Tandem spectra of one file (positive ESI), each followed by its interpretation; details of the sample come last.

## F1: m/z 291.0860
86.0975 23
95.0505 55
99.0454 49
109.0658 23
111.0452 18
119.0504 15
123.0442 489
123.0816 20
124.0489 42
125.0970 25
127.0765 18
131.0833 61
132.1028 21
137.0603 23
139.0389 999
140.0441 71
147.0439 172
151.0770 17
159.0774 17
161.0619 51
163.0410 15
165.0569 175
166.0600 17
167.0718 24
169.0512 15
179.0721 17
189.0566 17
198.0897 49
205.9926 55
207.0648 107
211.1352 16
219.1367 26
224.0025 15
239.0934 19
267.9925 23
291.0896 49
epicatechin, C15H14O6, [M+H]+, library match (level 2). SMILES Oc1cc(O)c2c(c1)OC(c1ccc(O)c(O)c1)C(O)C2 Alternative with the same formula: 3`,4,4`,5,7-Pentahydroxyflavan (Oc1cc(O)c2c(c1)OC(c1ccc(O)c(O)c1)CC2O). Eluted at 0.9 min.
Peaks: 123.0442 C7H7O2+; 139.0389 C7H7O3+; 147.0439 C9H7O2+; 207.0648 C11H11O4+ loss of C4H4O2; 291.0896 C15H15O6+ precursor

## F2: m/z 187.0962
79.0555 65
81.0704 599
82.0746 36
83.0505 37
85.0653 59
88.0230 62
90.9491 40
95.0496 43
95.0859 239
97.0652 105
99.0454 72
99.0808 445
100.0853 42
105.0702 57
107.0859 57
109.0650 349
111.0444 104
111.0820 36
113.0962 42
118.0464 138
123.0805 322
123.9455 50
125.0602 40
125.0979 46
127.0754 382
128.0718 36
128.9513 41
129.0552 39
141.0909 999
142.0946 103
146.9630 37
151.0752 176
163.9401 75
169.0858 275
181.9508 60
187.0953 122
Composition C9H15O4+; not identified further. Eluted at 0.9 min.
Peaks: 81.0704 C6H9+; 85.0653 C5H9O+; 95.0496 C6H7O+ loss of C3H8O3; 95.0859 C7H11+ loss of C2H4O4; 97.0652 C6H9O+ loss of C3H6O3; 99.0808 C6H11O+ loss of C3H4O3; 105.0702 C8H9+ loss of CH6O4; 107.0859 C8H11+ loss of CH4O4; 109.0650 C7H9O+ loss of C2H6O3; 111.0444 C6H7O2+ loss of C3H8O2; 113.0962 C7H13O+ loss of C2H2O3; 125.0602 C7H9O2+ loss of C2H6O2; 127.0754 C7H11O2+ loss of C2H4O2; 141.0909 C8H13O2+ loss of CH2O2; 151.0752 C9H11O2+ loss of 2 H2O; 169.0858 C9H13O3+ loss of H2O; 187.0953 C9H15O4+ precursor

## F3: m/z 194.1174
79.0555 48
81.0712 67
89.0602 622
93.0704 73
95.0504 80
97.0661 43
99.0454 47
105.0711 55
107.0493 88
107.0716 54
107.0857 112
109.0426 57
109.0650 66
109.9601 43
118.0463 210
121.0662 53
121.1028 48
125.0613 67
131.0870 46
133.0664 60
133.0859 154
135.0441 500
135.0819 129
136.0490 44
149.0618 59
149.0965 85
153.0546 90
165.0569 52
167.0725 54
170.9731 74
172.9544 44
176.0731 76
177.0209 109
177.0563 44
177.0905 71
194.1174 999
Composition C11H16NO2+; not identified further. Eluted at 0.9 min.
Peaks: 93.0704 C7H9+; 107.0493 C7H7O+ loss of C4H9NO; 107.0857 C8H11+ loss of C3H5NO2; 109.0650 C7H9O+ loss of C4H7NO; 135.0441 C8H7O2+ loss of C3H9N; 177.0905 C11H13O2+ loss of NH3; 194.1174 C11H16NO2+ precursor

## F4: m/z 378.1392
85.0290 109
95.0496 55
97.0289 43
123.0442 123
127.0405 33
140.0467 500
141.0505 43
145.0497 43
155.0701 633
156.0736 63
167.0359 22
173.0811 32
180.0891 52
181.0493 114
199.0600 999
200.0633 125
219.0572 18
Glucosyringic acid, COc1cc(C(=O)O)cc(OC)c1OC1OC(CO)C(O)C(O)C1O or a close isomer (C15H20O10, [M+NH4]+). Class: Tannins. Eluted at 1.0 min.
Peaks: 85.0290 C4H5O2+; 95.0496 C6H7O+; 97.0289 C5H5O2+; 123.0442 C7H7O2+; 140.0467 C7H8O3+•; 145.0497 C6H9O4+; 155.0701 C8H11O3+; 181.0493 C9H9O4+; 199.0600 C9H11O5+
Candidates for C15H20O10 [M+NH4]+, with the chance of each: Glucosyringic acid, COc1cc(C(=O)O)cc(OC)c1OC1OC(CO)C(O)C(O)C1O: 40%; Benzoic acid + 1O, 2MeO, O-Hex, COc1cc(C(=O)OC2OC(CO)C(O)C(O)C2O)cc(OC)c1O: 12%; other: 48%

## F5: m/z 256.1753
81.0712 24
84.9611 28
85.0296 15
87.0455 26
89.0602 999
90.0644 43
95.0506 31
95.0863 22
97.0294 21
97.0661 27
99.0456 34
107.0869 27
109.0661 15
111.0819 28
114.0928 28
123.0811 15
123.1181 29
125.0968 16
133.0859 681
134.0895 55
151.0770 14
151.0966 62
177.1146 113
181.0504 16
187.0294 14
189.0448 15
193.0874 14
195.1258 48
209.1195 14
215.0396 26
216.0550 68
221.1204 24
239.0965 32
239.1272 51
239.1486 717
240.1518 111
Composition C10H26NO6+; not identified further. Another ion of the same compound would help confirm this. Eluted at 1.1 min.
Peaks: 89.0602 C4H9O2+; 151.0966 C6H15O4+; 239.1486 C10H23O6+ loss of NH3

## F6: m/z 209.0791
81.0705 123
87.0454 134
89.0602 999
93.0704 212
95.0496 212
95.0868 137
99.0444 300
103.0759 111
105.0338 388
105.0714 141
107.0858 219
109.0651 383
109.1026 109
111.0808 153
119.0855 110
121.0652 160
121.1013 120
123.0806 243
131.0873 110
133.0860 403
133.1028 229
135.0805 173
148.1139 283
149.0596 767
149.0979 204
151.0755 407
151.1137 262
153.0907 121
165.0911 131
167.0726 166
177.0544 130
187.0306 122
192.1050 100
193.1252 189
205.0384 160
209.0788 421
Composition C11H13O4+; not identified further. Eluted at 1.1 min.
Peaks: 81.0705 C6H9+; 89.0602 C4H9O2+; 93.0704 C7H9+; 95.0496 C6H7O+; 99.0444 C5H7O2+; 105.0338 C7H5O+; 107.0858 C8H11+; 109.0651 C7H9O+; 111.0808 C7H11O+ loss of C4H2O3; 119.0855 C9H11+ loss of C2H2O4; 121.0652 C8H9O+ loss of C3H4O3; 149.0596 C9H9O2+ loss of C2H4O2; 151.0755 C9H11O2+ loss of C2H2O2; 165.0911 C10H13O2+ loss of CO2; 177.0544 C10H9O3+ loss of CH4O; 209.0788 C11H13O4+ precursor

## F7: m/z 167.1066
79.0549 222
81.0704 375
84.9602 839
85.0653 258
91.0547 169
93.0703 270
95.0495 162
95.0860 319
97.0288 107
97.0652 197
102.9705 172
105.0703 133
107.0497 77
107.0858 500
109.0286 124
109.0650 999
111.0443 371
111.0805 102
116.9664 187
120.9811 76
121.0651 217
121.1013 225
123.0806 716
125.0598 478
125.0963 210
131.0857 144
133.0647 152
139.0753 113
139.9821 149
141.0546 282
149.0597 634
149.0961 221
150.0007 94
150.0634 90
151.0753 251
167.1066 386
Ion C10H15O2+, likely [M+H]+ of C10H14O2; structure open. Eluted at 1.2 min.
Peaks: 79.0549 C6H7+ loss of C4H8O2; 81.0704 C6H9+ loss of C4H6O2; 85.0653 C5H9O+ loss of C5H6O; 91.0547 C7H7+ loss of C3H8O2; 93.0703 C7H9+ loss of C3H6O2; 95.0495 C6H7O+ loss of C4H8O; 95.0860 C7H11+ loss of C3H4O2; 97.0288 C5H5O2+ loss of C5H10; 97.0652 C6H9O+ loss of C4H6O; 105.0703 C8H9+ loss of C2H6O2; 107.0497 C7H7O+ loss of C3H8O; 107.0858 C8H11+ loss of C2H4O2; 109.0286 C6H5O2+ loss of C4H10; 109.0650 C7H9O+ loss of C3H6O; 111.0443 C6H7O2+ loss of C4H8; 111.0805 C7H11O+ loss of C3H4O; 121.0651 C8H9O+ loss of C2H6O; 125.0598 C7H9O2+ loss of C3H6; 131.0857 C10H11+ loss of 2 H2O; 133.0647 C9H9O+ loss of CH6O; 139.0753 C8H11O2+ loss of C2H4; 151.0753 C9H11O2+ loss of CH4; 167.1066 C10H15O2+ precursor

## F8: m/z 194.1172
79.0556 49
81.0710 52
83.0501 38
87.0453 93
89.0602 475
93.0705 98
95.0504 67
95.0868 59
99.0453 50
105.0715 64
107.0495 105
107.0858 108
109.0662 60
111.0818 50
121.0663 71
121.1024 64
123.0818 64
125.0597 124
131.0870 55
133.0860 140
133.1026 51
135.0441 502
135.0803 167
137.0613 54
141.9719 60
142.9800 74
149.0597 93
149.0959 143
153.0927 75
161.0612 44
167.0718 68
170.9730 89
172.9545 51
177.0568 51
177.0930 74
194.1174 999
Composition C11H16NO2+; not identified further. Eluted at 1.2 min.
Peaks: 83.0501 C5H7O+; 93.0705 C7H9+; 107.0495 C7H7O+ loss of C4H9NO; 107.0858 C8H11+ loss of C3H5NO2; 125.0597 C7H9O2+ loss of C4H7N; 135.0441 C8H7O2+ loss of C3H9N; 149.0597 C9H9O2+ loss of C2H7N; 194.1174 C11H16NO2+ precursor

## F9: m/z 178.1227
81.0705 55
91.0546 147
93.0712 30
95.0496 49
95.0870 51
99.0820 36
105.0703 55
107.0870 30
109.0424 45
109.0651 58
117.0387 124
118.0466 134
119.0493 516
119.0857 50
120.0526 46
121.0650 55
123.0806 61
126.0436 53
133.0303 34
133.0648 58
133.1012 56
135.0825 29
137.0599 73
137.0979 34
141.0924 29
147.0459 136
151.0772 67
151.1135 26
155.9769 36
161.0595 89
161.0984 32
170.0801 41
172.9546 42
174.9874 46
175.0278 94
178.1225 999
Composition C11H16NO+; not identified further. Eluted at 1.2 min.
Peaks: 81.0705 C6H9+ loss of C5H7NO; 91.0546 C7H7+ loss of C4H9NO; 95.0496 C6H7O+ loss of C5H9N; 105.0703 C8H9+ loss of C3H7NO; 109.0651 C7H9O+ loss of C4H7N; 119.0493 C8H7O+ loss of C3H9N; 119.0857 C9H11+ loss of C2H5NO; 121.0650 C8H9O+ loss of C3H7N; 133.0648 C9H9O+ loss of C2H7N; 178.1225 C11H16NO+ precursor

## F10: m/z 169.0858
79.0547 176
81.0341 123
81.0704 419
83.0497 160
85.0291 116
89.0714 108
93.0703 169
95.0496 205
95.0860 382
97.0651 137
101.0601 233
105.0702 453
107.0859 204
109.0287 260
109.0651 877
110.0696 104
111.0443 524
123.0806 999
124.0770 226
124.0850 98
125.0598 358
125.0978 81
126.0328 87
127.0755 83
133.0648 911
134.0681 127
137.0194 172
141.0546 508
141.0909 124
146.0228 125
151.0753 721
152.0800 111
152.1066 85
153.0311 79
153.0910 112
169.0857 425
Composition C9H13O3+; not identified further. Eluted at 1.3 min.
Peaks: 79.0547 C6H7+ loss of C3H6O3; 81.0341 C5H5O+ loss of C4H8O2; 81.0704 C6H9+ loss of C3H4O3; 83.0497 C5H7O+ loss of C4H6O2; 85.0291 C4H5O2+ loss of C5H8O; 93.0703 C7H9+ loss of C2H4O3; 95.0496 C6H7O+ loss of C3H6O2; 95.0860 C7H11+ loss of C2H2O3; 97.0651 C6H9O+ loss of C3H4O2; 101.0601 C5H9O2+ loss of C4H4O; 105.0702 C8H9+ loss of CH2O2 + H2O; 107.0859 C8H11+ loss of CH2O3; 109.0287 C6H5O2+ loss of C3H8O; 109.0651 C7H9O+ loss of C2H4O2; 111.0443 C6H7O2+ loss of C3H6O; 125.0598 C7H9O2+ loss of C2H4O; 127.0755 C7H11O2+ loss of C2H2O; 133.0648 C9H9O+ loss of 2 H2O; 141.0546 C7H9O3+ loss of C2H4; 141.0909 C8H13O2+ loss of CO; 151.0753 C9H11O2+ loss of H2O; 169.0857 C9H13O3+ precursor

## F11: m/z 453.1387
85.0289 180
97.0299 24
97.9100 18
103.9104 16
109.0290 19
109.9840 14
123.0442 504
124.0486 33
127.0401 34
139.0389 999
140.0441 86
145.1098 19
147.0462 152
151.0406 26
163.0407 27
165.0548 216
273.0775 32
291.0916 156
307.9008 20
Ion C21H25O11+, likely [M+H]+ of C21H24O11; structure open. Class: Flavonoids. Eluted at 1.3 min.
Peaks: 85.0289 C4H5O2+; 123.0442 C7H7O2+; 139.0389 C7H7O3+; 165.0548 C9H9O3+
Candidates for C21H24O11 [M+H]+, with the chance of each: Catechin 7-O-glucopyranoside, OCC1OC(Oc2cc(O)c3c(c2)OC(c2ccc(O)c(O)c2)C(O)C3)C(O)C(O)C1O: 50%; Catechin-5-O-glucoside, OCC1OC(Oc2cc(O)cc3c2CC(O)C(c2ccc(O)c(O)c2)O3)C(O)C(O)C1O: 17%; Catechin 4'-O-glucopyranoside, OCC1OC(Oc2ccc(C3Oc4cc(O)cc(O)c4CC3O)cc2O)C(O)C(O)C1O: 7%; Catechin 3'-glucoside, OCC1OC(Oc2cc(C3Oc4cc(O)cc(O)c4CC3O)ccc2O)C(O)C(O)C1O: 5%; other: 21%

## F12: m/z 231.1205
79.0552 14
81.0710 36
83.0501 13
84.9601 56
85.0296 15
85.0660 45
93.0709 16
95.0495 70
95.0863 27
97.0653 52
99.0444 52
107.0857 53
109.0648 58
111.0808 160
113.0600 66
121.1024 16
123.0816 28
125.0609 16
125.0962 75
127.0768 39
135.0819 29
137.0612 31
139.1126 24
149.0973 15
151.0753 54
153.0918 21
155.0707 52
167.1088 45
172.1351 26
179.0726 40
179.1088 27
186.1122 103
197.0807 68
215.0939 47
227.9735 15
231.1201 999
Ion C9H20NaO5+, likely [M+Na]+ of C9H20O5; structure open. Another ion of the same compound would help confirm this. Eluted at 1.3 min.
Peaks: 79.0552 C6H7+; 83.0501 C5H7O+; 93.0709 C7H9+; 95.0495 C6H7O+; 95.0863 C7H11+; 97.0653 C6H9O+; 99.0444 C5H7O2+; 107.0857 C8H11+; 109.0648 C7H9O+; 111.0808 C7H11O+; 113.0600 C6H9O2+; 125.0609 C7H9O2+; 139.1126 C9H15O+ loss of H5NaO4; 231.1201 C9H20NaO5+ precursor

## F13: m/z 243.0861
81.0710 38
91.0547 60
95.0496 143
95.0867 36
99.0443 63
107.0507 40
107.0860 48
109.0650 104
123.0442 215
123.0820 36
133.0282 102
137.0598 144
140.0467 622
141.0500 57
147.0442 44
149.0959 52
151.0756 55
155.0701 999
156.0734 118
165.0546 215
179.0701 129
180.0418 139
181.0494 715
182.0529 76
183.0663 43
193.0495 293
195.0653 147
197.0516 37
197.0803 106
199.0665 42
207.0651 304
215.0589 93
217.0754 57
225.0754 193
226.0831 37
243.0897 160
Ion C11H15O6+, likely [M+H]+ of C11H14O6; structure open. Eluted at 1.3 min.
Peaks: 91.0547 C7H7+; 95.0496 C6H7O+; 99.0443 C5H7O2+; 107.0860 C8H11+; 109.0650 C7H9O+; 123.0442 C7H7O2+; 133.0282 C8H5O2+; 137.0598 C8H9O2+; 140.0467 C7H8O3+•; 147.0442 C9H7O2+ loss of C2H8O4; 151.0756 C9H11O2+ loss of C2H4O4; 155.0701 C8H11O3+ loss of C3H4O3; 165.0546 C9H9O3+ loss of C2H6O3; 179.0701 C10H11O3+ loss of CH2O2 + H2O; 180.0418 C9H8O4+•; 181.0494 C9H9O4+ loss of C2H6O2; 183.0663 C9H11O4+ loss of C2H4O2; 193.0495 C10H9O4+ loss of CH6O2; 195.0653 C10H11O4+ loss of CH4O2; 197.0803 C10H13O4+ loss of CH2O2; 207.0651 C11H11O4+ loss of 2 H2O; 225.0754 C11H13O5+ loss of H2O; 243.0897 C11H15O6+ precursor
Candidates for C11H14O6 [M+H]+, with the chance of each: 2,3-dihydroxy-1-(4-hydroxy-3,5-dimethoxyphenyl)propan-1-one, COc1cc(C(=O)C(O)CO)cc(OC)c1O: 48%; methyl 2-hydroxy-2-(4-hydroxy-3,5-dimethoxyphenyl)acetate, COC(=O)C(O)c1cc(OC)c(O)c(OC)c1: 4%; other: 48%

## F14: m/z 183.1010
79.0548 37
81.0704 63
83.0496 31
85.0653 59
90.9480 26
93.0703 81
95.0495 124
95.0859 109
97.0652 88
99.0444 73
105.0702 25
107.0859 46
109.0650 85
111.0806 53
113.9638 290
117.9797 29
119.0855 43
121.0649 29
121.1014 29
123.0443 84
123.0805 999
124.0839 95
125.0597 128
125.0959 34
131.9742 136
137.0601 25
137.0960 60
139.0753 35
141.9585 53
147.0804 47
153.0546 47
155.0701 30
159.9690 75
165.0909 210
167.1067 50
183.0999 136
Composition C10H15O3+; not identified further. Eluted at 1.3 min.
Peaks: 81.0704 C6H9+; 85.0653 C5H9O+ loss of C5H6O2; 93.0703 C7H9+ loss of C3H6O3; 95.0495 C6H7O+ loss of C4H8O2; 95.0859 C7H11+ loss of C3H4O3; 97.0652 C6H9O+ loss of C4H6O2; 99.0444 C5H7O2+ loss of C5H8O; 107.0859 C8H11+ loss of C2H4O3; 109.0650 C7H9O+ loss of C3H6O2; 111.0806 C7H11O+ loss of C3H4O2; 119.0855 C9H11+ loss of CH2O2 + H2O; 123.0443 C7H7O2+ loss of C3H8O; 125.0597 C7H9O2+ loss of C3H6O; 137.0960 C9H13O+ loss of CH2O2; 147.0804 C10H11O+ loss of 2 H2O; 153.0546 C8H9O3+ loss of C2H6; 165.0909 C10H13O2+ loss of H2O; 183.0999 C10H15O3+ precursor

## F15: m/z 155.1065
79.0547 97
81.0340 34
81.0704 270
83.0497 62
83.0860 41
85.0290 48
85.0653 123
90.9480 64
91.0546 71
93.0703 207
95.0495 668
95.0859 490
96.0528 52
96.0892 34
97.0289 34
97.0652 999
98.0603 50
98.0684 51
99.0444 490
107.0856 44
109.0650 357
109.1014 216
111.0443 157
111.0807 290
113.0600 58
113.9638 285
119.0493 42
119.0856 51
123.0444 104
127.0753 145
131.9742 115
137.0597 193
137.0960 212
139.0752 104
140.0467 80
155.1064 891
Ion C9H15O2+, likely [M+H]+ of C9H14O2; structure open. Eluted at 1.3 min.
Peaks: 79.0547 C6H7+ loss of C3H8O2; 81.0704 C6H9+ loss of C3H6O2; 83.0497 C5H7O+ loss of C4H8O; 83.0860 C6H11+ loss of C3H4O2; 85.0290 C4H5O2+ loss of C5H10; 85.0653 C5H9O+ loss of C4H6O; 91.0546 C7H7+ loss of C2H8O2; 93.0703 C7H9+ loss of C2H6O2; 95.0495 C6H7O+ loss of C3H8O; 95.0859 C7H11+ loss of C2H4O2; 97.0652 C6H9O+ loss of C3H6O; 99.0444 C5H7O2+ loss of C4H8; 107.0856 C8H11+ loss of CH4O2; 109.0650 C7H9O+ loss of C2H6O; 109.1014 C8H13+ loss of CH2O2; 111.0443 C6H7O2+ loss of C3H8; 111.0807 C7H11O+ loss of C2H4O; 113.0600 C6H9O2+ loss of C3H6; 119.0856 C9H11+ loss of 2 H2O; 127.0753 C7H11O2+ loss of C2H4; 137.0960 C9H13O+ loss of H2O; 139.0752 C8H11O2+ loss of CH4; 155.1064 C9H15O2+ precursor

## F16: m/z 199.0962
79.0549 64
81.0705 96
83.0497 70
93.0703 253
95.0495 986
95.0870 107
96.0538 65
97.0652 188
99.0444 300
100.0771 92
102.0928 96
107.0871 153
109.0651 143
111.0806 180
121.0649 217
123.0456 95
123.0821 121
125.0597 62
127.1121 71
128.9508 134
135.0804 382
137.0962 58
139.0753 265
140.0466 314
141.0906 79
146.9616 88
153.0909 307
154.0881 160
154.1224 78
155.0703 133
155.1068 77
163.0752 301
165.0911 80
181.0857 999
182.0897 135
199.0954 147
Composition C10H15O4+; not identified further. Eluted at 1.4 min.
Peaks: 79.0549 C6H7+; 81.0705 C6H9+; 83.0497 C5H7O+; 93.0703 C7H9+; 95.0495 C6H7O+; 97.0652 C6H9O+; 99.0444 C5H7O2+; 109.0651 C7H9O+ loss of C3H6O3; 111.0806 C7H11O+ loss of C3H4O3; 121.0649 C8H9O+ loss of C2H6O3; 125.0597 C7H9O2+ loss of C3H6O2; 127.1121 C8H15O+ loss of C2O3; 137.0962 C9H13O+ loss of CH2O3; 139.0753 C8H11O2+ loss of C2H4O2; 140.0466 C7H8O3+•; 141.0906 C8H13O2+ loss of C2H2O2; 155.0703 C8H11O3+ loss of C2H4O; 155.1068 C9H15O2+ loss of CO2; 163.0752 C10H11O2+ loss of 2 H2O; 181.0857 C10H13O3+ loss of H2O; 199.0954 C10H15O4+ precursor

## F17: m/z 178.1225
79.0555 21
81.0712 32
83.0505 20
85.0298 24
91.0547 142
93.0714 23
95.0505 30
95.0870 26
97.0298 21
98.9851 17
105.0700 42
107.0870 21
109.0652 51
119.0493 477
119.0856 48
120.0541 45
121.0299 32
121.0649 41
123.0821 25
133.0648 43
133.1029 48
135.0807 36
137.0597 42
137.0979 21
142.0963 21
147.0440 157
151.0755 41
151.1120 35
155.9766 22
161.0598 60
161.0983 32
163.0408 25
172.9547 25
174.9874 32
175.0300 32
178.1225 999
Composition C11H16NO+; not identified further. Eluted at 1.4 min.
Peaks: 91.0547 C7H7+ loss of C4H9NO; 105.0700 C8H9+ loss of C3H7NO; 109.0652 C7H9O+ loss of C4H7N; 119.0493 C8H7O+ loss of C3H9N; 119.0856 C9H11+ loss of C2H5NO; 121.0649 C8H9O+ loss of C3H7N; 133.0648 C9H9O+ loss of C2H7N; 151.1120 C10H15O+ loss of HCN; 178.1225 C11H16NO+ precursor

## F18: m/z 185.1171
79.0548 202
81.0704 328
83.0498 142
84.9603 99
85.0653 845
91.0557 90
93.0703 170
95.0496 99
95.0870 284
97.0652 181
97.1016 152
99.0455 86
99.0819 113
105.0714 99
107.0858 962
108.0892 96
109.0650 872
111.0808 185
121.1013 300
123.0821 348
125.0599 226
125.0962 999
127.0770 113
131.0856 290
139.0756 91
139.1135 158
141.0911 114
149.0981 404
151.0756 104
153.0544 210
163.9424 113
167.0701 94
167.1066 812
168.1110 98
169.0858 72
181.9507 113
Composition C10H17O3+; not identified further. Eluted at 1.4 min.
Peaks: 79.0548 C6H7+; 81.0704 C6H9+; 83.0498 C5H7O+; 85.0653 C5H9O+; 93.0703 C7H9+ loss of C3H8O3; 95.0496 C6H7O+ loss of C4H10O2; 97.0652 C6H9O+ loss of C4H8O2; 97.1016 C7H13+ loss of C3H4O3; 107.0858 C8H11+ loss of C2H6O3; 109.0650 C7H9O+ loss of C3H8O2; 111.0808 C7H11O+ loss of C3H6O2; 125.0599 C7H9O2+ loss of C3H8O; 131.0856 C10H11+ loss of 3 H2O; 139.0756 C8H11O2+ loss of C2H6O; 141.0911 C8H13O2+ loss of C2H4O; 151.0756 C9H11O2+ loss of CH6O; 167.1066 C10H15O2+ loss of H2O; 169.0858 C9H13O3+ loss of CH4

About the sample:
Listed for the study as a whole: Homo sapiens, environmental samples
Mass spectrometer: Orbitrap (Q-Exactive)
Study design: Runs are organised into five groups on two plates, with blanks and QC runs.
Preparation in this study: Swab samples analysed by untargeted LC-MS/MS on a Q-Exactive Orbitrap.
Run details: material: swab
